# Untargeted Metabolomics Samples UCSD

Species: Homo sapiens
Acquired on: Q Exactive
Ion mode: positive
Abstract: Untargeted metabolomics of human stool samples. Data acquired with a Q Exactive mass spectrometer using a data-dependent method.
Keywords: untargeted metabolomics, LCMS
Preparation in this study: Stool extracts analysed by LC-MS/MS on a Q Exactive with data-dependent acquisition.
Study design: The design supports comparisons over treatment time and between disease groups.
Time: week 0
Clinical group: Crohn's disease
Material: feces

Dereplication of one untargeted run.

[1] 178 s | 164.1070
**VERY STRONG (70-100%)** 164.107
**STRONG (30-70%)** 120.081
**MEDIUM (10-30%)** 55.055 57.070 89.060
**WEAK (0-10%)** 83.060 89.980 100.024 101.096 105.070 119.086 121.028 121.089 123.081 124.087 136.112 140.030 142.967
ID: Ion C10H14NO+, likely [M+H]+ of C10H13NO; structure open.
Peaks:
- m/z 55.055 C4H7+ (loss of C6H7NO)
- m/z 57.070 C4H9+ (loss of C6H5NO)
- m/z 105.070 C8H9+ (loss of C2H5NO)
- m/z 119.086 C9H11+ (loss of CH3NO)
- m/z 120.081 C8H10N+ (loss of C2H4O)
- m/z 123.081 C8H11O+ (loss of C2H3N)
- m/z 136.112 C9H14N+ (loss of CO)
- m/z 164.107 C10H14NO+ precursor

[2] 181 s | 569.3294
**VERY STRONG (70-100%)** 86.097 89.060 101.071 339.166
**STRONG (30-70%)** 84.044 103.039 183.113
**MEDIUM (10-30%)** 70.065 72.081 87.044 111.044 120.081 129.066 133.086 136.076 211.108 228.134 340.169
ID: Ion C26H45N6O8+, likely [M+H]+ of C26H44N6O8; structure open.
Peaks:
- m/z 70.065 C4H8N+
- m/z 72.081 C4H10N+
- m/z 84.044 C4H6NO+
- m/z 86.097 C5H12N+
- m/z 87.044 C4H7O2+
- m/z 89.060 C4H9O2+
- m/z 101.071 C4H9N2O+
- m/z 103.039 C4H7O3+
- m/z 111.044 C6H7O2+
- m/z 120.081 C8H10N+
- m/z 129.066 C5H9N2O2+
- m/z 133.086 C6H13O3+
- m/z 136.076 C8H10NO+
- m/z 183.113 C9H15N2O2+
- m/z 211.108 C10H15N2O3+
- m/z 228.134 C10H18N3O3+
- m/z 339.166 C15H23N4O5+
Ranked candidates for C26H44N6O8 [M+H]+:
- CC(C)CC(NC(=O)C(CCC(N)=O)NC(=O)C(NC(=O)C1CCC(=O)N1)C(C)C)C(=O)NC(C(=O)O)C(C)C (in silico), p=0.07
- CCC(C)C(NC(=O)C(CCC(N)=O)NC(=O)C(NC(=O)C1CCC(=O)N1)C(C)C)C(=O)NC(C(=O)O)C(C)C (in silico), p=0.04
- other, p=0.89

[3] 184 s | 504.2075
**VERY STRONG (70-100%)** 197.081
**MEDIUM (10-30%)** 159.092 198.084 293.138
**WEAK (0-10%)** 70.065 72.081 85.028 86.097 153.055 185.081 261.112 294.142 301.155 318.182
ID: Ion C22H34NO12+, likely [M+NH4]+ of C22H30O12; structure open.
Peaks:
- m/z 85.028 C4H5O2+
- m/z 153.055 C8H9O3+
- m/z 185.081 C9H13O4+
- m/z 197.081 C10H13O4+
- m/z 261.112 C15H17O4+
- m/z 293.138 C16H21O5+

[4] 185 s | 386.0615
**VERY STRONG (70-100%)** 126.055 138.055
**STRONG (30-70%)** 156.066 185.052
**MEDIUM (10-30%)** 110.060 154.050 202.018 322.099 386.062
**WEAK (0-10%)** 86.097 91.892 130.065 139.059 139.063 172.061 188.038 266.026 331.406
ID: Ion C15H14F2N3O5S+, likely [M+H]+ of C15H13F2N3O5S; structure open. Likely class: Benzimidazoles.
Peaks:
- m/z 110.060 C6H8NO+
- m/z 126.055 C6H8NO2+
- m/z 130.065 C9H8N+
- m/z 138.055 C7H8NO2+
- m/z 185.052 C8H7F2N2O+
- m/z 266.026 C12H6F2NO4+ (loss of C3H8N2OS)
- m/z 322.099 C15H14F2N3O3+ (loss of O2S)
- m/z 386.062 C15H14F2N3O5S+ precursor
Ranked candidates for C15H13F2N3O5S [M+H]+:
- COc1c(CS(=O)(=O)c2nc3ccc(OC(F)F)cc3[nH]2)[nH]ccc1=O (in silico), p=0.18
- other, p=0.82

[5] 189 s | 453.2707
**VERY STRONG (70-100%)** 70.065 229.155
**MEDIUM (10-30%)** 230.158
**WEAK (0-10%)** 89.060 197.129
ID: The ion is C22H37N4O6+.
Peaks:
- m/z 70.065 C4H8N+
- m/z 197.129 C10H17N2O2+
- m/z 229.155 C11H21N2O3+
